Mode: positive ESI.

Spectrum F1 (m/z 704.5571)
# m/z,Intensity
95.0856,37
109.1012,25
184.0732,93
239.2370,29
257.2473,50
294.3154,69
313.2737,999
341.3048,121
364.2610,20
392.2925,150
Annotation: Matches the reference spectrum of PE O-34:1: C39H78NO7P, ion [M+H]+. Sum composition; the individual chains are not resolved. Class: ether phosphatidylethanolamine. RT = 3652 s.
Fragment ions: 95.0856 = C7H11+; 109.1012 = C8H13+; 184.0732 = C5H15NO4P+; 239.2370 = C16H31O+; 257.2473 = C16H33O2+; 294.3154 = C20H40N+; 313.2737 = C19H37O3+; 341.3048 = C21H41O3+; 364.2610 = C18H39NO4P+; 392.2925 = C20H43NO4P+

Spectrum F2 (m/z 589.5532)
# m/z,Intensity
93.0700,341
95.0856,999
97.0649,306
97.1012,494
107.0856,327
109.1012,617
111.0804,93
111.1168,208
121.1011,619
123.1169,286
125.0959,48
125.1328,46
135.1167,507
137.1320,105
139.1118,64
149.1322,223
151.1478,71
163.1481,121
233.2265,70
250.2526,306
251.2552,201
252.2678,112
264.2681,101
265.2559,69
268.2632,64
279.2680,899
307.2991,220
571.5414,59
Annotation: The ion is C39H73O3+. RT = 3662 s.
Fragment ions: 93.0700 = C7H9+; 95.0856 = C7H11+; 97.0649 = C6H9O+; 97.1012 = C7H13+; 107.0856 = C8H11+; 109.1012 = C8H13+; 111.0804 = C7H11O+; 111.1168 = C8H15+; 121.1011 = C9H13+; 123.1169 = C9H15+; 125.0959 = C8H13O+; 125.1328 = C9H17+; 135.1167 = C10H15+; 137.1320 = C10H17+; 139.1118 = C9H15O+; 149.1322 = C11H17+; 151.1478 = C11H19+; 163.1481 = C12H19+; 233.2265 = C17H29+; 279.2680 = C19H35O+; 307.2991 = C21H39O+; 571.5414 = C39H71O2+ loss of H2O

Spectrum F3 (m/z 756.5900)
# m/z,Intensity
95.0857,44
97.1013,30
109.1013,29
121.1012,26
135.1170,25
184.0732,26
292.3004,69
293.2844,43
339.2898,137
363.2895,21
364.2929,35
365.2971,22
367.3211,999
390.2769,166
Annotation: The ion is C43H83NO7P+. Class: Glycerophospholipids. RT = 3669 s.
Fragment ions: 95.0857 = C7H11+; 292.3004 = C20H38N+; 293.2844 = C20H37O+; 339.2898 = C21H39O3+; 367.3211 = C23H43O3+

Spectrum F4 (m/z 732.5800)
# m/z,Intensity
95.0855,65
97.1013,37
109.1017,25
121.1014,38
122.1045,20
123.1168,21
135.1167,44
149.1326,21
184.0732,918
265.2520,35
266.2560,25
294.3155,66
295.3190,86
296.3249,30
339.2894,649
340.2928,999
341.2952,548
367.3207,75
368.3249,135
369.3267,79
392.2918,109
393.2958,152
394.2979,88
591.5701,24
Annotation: No confident match or formula. RT = 3681 s

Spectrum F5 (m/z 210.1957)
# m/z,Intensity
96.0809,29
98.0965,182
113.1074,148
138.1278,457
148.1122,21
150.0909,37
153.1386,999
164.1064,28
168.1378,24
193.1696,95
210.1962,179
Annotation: Likely formula C12H23N3 ([M+H]+, ion C12H24N3+). RT = 3687 s.
Fragment ions: 98.0965 = C6H12N+; 113.1074 = C6H13N2+ loss of C6H11N; 138.1278 = C9H16N+ loss of C3H8N2; 153.1386 = C9H17N2+ loss of C3H7N; 193.1696 = C12H21N2+ loss of NH3; 210.1962 = C12H24N3+ (precursor)

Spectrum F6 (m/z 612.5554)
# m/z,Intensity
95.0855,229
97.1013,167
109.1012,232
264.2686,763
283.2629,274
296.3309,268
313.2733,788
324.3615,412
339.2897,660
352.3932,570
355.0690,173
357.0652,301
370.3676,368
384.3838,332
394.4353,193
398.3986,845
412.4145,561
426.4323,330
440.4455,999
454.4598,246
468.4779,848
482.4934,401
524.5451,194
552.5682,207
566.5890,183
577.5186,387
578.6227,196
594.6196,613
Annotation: The ion is C37H74NO5+. Class: Glycerolipids. RT = 3705 s.
Fragment ions: 95.0855 = C7H11+; 97.1013 = C7H13+; 109.1012 = C8H13+; 264.2686 = C18H34N+; 283.2629 = C18H35O2+; 296.3309 = C20H42N+; 313.2733 = C19H37O3+; 324.3615 = C22H46N+; 339.2897 = C21H39O3+; 352.3932 = C24H50N+; 370.3676 = C23H48NO2+; 384.3838 = C24H50NO2+; 398.3986 = C25H52NO2+; 412.4145 = C26H54NO2+; 426.4323 = C27H56NO2+; 440.4455 = C28H58NO2+; 454.4598 = C29H60NO2+; 468.4779 = C30H62NO2+; 482.4934 = C31H64NO2+; 577.5186 = C37H69O4+ loss of H2O + NH3

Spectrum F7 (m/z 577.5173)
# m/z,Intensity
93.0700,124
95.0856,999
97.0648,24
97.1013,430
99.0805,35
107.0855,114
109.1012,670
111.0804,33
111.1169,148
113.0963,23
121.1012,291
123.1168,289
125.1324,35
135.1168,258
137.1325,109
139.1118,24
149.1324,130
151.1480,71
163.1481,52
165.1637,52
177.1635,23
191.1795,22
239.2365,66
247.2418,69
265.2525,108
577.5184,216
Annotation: The ion is C37H69O4+. Class: Glycerolipids. RT = 3706 s.
Fragment ions: 93.0700 = C7H9+; 95.0856 = C7H11+; 97.1013 = C7H13+; 107.0855 = C8H11+; 109.1012 = C8H13+; 111.1169 = C8H15+; 121.1012 = C9H13+; 123.1168 = C9H15+; 135.1168 = C10H15+; 137.1325 = C10H17+; 149.1324 = C11H17+; 151.1480 = C11H19+; 163.1481 = C12H19+; 165.1637 = C12H21+; 239.2365 = C16H31O+; 247.2418 = C18H31+; 265.2525 = C18H33O+; 577.5184 = C37H69O4+ (precursor)

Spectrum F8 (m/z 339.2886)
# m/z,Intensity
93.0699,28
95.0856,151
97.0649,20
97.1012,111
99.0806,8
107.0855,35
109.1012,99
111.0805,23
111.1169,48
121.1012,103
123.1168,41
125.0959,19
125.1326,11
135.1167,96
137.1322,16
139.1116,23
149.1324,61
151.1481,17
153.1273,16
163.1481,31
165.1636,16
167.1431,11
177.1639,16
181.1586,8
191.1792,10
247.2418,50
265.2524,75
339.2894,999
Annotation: The ion is C21H39O3+. RT = 3709 s.
Fragment ions: 93.0699 = C7H9+; 95.0856 = C7H11+; 97.0649 = C6H9O+; 97.1012 = C7H13+; 99.0806 = C6H11O+; 107.0855 = C8H11+; 109.1012 = C8H13+; 111.0805 = C7H11O+; 111.1169 = C8H15+; 121.1012 = C9H13+; 123.1168 = C9H15+; 125.0959 = C8H13O+; 125.1326 = C9H17+; 135.1167 = C10H15+; 137.1322 = C10H17+; 139.1116 = C9H15O+; 149.1324 = C11H17+; 151.1481 = C11H19+; 153.1273 = C10H17O+; 163.1481 = C12H19+; 165.1636 = C12H21+; 167.1431 = C11H19O+; 177.1639 = C13H21+; 181.1586 = C12H21O+; 191.1792 = C14H23+; 247.2418 = C18H31+ loss of C3H8O3; 265.2524 = C18H33O+ loss of C3H6O2; 339.2894 = C21H39O3+ (precursor)

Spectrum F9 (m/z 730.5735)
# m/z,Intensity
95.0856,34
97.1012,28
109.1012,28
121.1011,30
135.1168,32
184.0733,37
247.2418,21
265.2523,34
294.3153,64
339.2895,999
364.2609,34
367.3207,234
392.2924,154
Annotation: The ion is C41H81NO7P+. Class: Glycerophospholipids. RT = 3716 s.
Fragment ions: 294.3153 = C20H40N+; 339.2895 = C21H39O3+; 367.3207 = C23H43O3+

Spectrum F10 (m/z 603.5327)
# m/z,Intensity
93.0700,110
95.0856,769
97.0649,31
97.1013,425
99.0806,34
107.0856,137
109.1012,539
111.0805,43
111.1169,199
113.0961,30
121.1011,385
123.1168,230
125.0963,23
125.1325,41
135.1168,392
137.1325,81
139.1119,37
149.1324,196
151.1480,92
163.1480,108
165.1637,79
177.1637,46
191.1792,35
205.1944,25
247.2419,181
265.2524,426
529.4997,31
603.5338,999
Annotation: Likely formula C39H72O5 ([M+H-H2O]+, ion C39H71O4+). Class: Glycerolipids. RT = 3720 s.
Fragment ions: 93.0700 = C7H9+; 95.0856 = C7H11+; 97.0649 = C6H9O+; 97.1013 = C7H13+; 99.0806 = C6H11O+; 107.0856 = C8H11+; 109.1012 = C8H13+; 111.0805 = C7H11O+; 111.1169 = C8H15+; 121.1011 = C9H13+; 123.1168 = C9H15+; 125.1325 = C9H17+; 135.1168 = C10H15+; 137.1325 = C10H17+; 139.1119 = C9H15O+; 149.1324 = C11H17+; 151.1480 = C11H19+; 163.1480 = C12H19+; 165.1637 = C12H21+; 177.1637 = C13H21+; 191.1792 = C14H23+; 247.2419 = C18H31+; 265.2524 = C18H33O+; 529.4997 = C36H65O2+ loss of C3H6O2; 603.5338 = C39H71O4+ (precursor)

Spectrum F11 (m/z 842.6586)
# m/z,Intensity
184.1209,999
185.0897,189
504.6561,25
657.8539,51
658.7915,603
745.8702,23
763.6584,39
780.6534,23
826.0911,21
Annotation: No confident match or formula. RT = 3733 s

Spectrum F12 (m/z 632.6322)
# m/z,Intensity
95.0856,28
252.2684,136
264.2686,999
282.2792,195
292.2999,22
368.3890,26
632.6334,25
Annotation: ceramide; Cer 18:1;O2/24:0; C42H83NO3; [M+H-H2O]+. RT = 3736 s.
Fragment ions: 252.2684 = C17H34N+; 264.2686 = C18H34N+; 282.2792 = C18H36NO+; 632.6334 = C42H82NO2+ (precursor)

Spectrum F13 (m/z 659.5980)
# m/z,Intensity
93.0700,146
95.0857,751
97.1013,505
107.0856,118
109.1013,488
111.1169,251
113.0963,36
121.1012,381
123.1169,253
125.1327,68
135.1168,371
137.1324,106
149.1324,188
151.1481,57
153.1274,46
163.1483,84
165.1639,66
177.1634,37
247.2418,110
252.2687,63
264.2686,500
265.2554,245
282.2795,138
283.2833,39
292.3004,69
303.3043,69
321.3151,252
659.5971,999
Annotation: Ion formula probably C43H79O4+. RT = 3738 s.
Fragment ions: 93.0700 = C7H9+; 95.0857 = C7H11+; 97.1013 = C7H13+; 107.0856 = C8H11+; 109.1013 = C8H13+; 111.1169 = C8H15+; 113.0963 = C7H13O+; 121.1012 = C9H13+; 123.1169 = C9H15+; 125.1327 = C9H17+; 135.1168 = C10H15+; 137.1324 = C10H17+; 149.1324 = C11H17+; 151.1481 = C11H19+; 153.1274 = C10H17O+; 163.1483 = C12H19+; 165.1639 = C12H21+; 177.1634 = C13H21+; 247.2418 = C18H31+; 303.3043 = C22H39+; 321.3151 = C22H41O+; 659.5971 = C43H79O4+ (precursor)

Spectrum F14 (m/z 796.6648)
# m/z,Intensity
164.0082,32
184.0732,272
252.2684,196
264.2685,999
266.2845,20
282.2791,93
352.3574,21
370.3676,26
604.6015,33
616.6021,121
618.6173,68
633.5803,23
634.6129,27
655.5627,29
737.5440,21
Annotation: Fragments are those of a hexosylceramide. Mass fits HexCer 18:1;O2/23:1, C47H89NO8, as [M+H]+. RT = 3740 s.
Fragment ions: 252.2684 = C17H34N+; 264.2685 = C18H34N+; 282.2791 = C18H36NO+; 616.6021 = C41H78NO2+; 618.6173 = C41H80NO2+

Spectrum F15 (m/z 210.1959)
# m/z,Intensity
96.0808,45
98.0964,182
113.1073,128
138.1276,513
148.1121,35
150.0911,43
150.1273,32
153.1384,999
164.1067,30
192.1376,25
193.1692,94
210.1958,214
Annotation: Likely formula C12H23N3 ([M+H]+, ion C12H24N3+). RT = 3748 s.
Fragment ions: 96.0808 = C6H10N+; 98.0964 = C6H12N+; 113.1073 = C6H13N2+ loss of C6H11N; 138.1276 = C9H16N+ loss of C3H8N2; 153.1384 = C9H17N2+ loss of C3H7N; 193.1692 = C12H21N2+ loss of NH3; 210.1958 = C12H24N3+ (precursor)

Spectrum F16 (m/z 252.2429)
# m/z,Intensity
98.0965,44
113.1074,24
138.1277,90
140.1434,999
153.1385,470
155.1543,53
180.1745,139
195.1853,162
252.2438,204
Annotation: Likely formula C15H29N3 ([M+H]+, ion C15H30N3+). RT = 3749 s.
Fragment ions: 98.0965 = C6H12N+; 138.1277 = C9H16N+; 140.1434 = C9H18N+; 153.1385 = C9H17N2+ loss of C6H13N; 155.1543 = C9H19N2+ loss of C6H11N; 180.1745 = C12H22N+ loss of C3H8N2; 195.1853 = C12H23N2+ loss of C3H7N; 252.2438 = C15H30N3+ (precursor)

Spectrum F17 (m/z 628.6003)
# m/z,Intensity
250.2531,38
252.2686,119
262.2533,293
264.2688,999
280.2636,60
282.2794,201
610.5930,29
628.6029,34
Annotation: [M+H-H2O]+ of Cer 18:1;O2/24:2, C42H79NO3 (rule-based lipid annotation). RT = 3761 s.
Fragment ions: 252.2686 = C17H34N+; 262.2533 = C18H32N+; 264.2688 = C18H34N+; 280.2636 = C18H34NO+; 282.2794 = C18H36NO+; 628.6029 = C42H78NO2+ (precursor)

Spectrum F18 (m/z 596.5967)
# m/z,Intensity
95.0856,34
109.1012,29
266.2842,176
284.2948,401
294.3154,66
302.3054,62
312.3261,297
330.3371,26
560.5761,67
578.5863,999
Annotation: [M+H]+ of Cer 38:0;O2, C38H77NO3; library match, given at the level the spectrum supports. Sum composition; the individual chains are not resolved. Compound class: ceramide. RT = 3775 s.
Fragment ions: 95.0856 = C7H11+; 109.1012 = C8H13+; 266.2842 = C18H36N+; 284.2948 = C18H38NO+; 294.3154 = C20H40N+; 302.3054 = C18H40NO2+; 312.3261 = C20H42NO+; 330.3371 = C20H44NO2+; 560.5761 = C38H74NO+ loss of 2 H2O; 578.5863 = C38H76NO2+ loss of H2O

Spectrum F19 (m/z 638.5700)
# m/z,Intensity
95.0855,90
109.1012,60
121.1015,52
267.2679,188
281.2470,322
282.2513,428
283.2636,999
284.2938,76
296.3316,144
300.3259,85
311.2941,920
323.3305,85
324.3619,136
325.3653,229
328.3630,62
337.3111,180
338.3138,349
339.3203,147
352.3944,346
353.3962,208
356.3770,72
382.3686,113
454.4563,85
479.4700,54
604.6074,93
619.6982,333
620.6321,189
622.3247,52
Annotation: The ion is C39H76NO5+. Class: Glycerolipids. RT = 3779 s.
Fragment ions: 95.0855 = C7H11+; 109.1012 = C8H13+; 121.1015 = C9H13+; 267.2679 = C18H35O+; 281.2470 = C18H33O2+; 283.2636 = C18H35O2+; 284.2938 = C18H38NO+; 296.3316 = C20H42N+; 300.3259 = C19H42NO+; 311.2941 = C20H39O2+; 323.3305 = C22H43O+; 324.3619 = C22H46N+; 337.3111 = C22H41O2+; 352.3944 = C24H50N+; 382.3686 = C24H48NO2+

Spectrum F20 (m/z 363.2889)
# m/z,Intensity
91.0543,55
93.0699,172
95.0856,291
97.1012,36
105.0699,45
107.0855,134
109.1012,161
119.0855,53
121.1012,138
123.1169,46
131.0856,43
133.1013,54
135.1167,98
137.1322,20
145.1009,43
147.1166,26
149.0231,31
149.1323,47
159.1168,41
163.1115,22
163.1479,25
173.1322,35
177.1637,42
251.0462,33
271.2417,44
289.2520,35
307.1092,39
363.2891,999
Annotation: [M+H-H2O]+ of MG 20:3, C23H40O4. RT = 3786 s.
Fragment ions: 91.0543 = C7H7+; 93.0699 = C7H9+; 95.0856 = C7H11+; 97.1012 = C7H13+; 105.0699 = C8H9+; 107.0855 = C8H11+; 109.1012 = C8H13+; 119.0855 = C9H11+; 121.1012 = C9H13+; 123.1169 = C9H15+; 131.0856 = C10H11+; 133.1013 = C10H13+; 135.1167 = C10H15+; 137.1322 = C10H17+; 145.1009 = C11H13+; 147.1166 = C11H15+; 149.1323 = C11H17+; 159.1168 = C12H15+; 163.1115 = C11H15O+; 163.1479 = C12H19+; 173.1322 = C13H17+; 177.1637 = C13H21+; 271.2417 = C20H31+ loss of C3H8O3; 289.2520 = C20H33O+ loss of C3H6O2; 363.2891 = C23H39O3+ (precursor)

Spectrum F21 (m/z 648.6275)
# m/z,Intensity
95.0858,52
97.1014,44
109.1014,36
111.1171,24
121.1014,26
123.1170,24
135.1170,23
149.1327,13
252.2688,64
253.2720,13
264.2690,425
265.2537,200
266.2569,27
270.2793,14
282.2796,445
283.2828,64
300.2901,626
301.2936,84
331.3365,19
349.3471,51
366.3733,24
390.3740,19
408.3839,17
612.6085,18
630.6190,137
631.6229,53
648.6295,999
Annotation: ceramide; Cer 18:1;O2/24:1; C42H81NO3; [M+H]+. Double-bond positions are not determined. RT = 3788 s.
Fragment ions: 95.0858 = C7H11+; 97.1014 = C7H13+; 109.1014 = C8H13+; 121.1014 = C9H13+; 252.2688 = C17H34N+; 264.2690 = C18H34N+; 265.2537 = C18H33O+; 282.2796 = C18H36NO+; 300.2901 = C18H38NO2+; 349.3471 = C24H45O+; 630.6190 = C42H80NO2+ loss of H2O; 648.6295 = C42H82NO3+ (precursor)

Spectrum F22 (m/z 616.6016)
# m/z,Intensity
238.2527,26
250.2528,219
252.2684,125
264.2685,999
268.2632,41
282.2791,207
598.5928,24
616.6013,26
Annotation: Level 3: Cer 18:1;O2/23:1 | C41H79NO3 | [M+H-H2O]+. RT = 3803 s.
Fragment ions: 250.2528 = C17H32N+; 252.2684 = C17H34N+; 264.2685 = C18H34N+; 268.2632 = C17H34NO+; 282.2791 = C18H36NO+; 616.6013 = C41H78NO2+ (precursor)

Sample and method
Species: Homo sapiens
Mass spectrometer: LTQ Orbitrap Velos
Preparation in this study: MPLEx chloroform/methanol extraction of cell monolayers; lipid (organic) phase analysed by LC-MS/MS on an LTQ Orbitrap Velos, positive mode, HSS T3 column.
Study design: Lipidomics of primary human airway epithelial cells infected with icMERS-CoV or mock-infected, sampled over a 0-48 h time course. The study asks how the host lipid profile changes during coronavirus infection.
Material: primary human airway epithelial cells
Treatment: mock infection
Time: 0 h
Method: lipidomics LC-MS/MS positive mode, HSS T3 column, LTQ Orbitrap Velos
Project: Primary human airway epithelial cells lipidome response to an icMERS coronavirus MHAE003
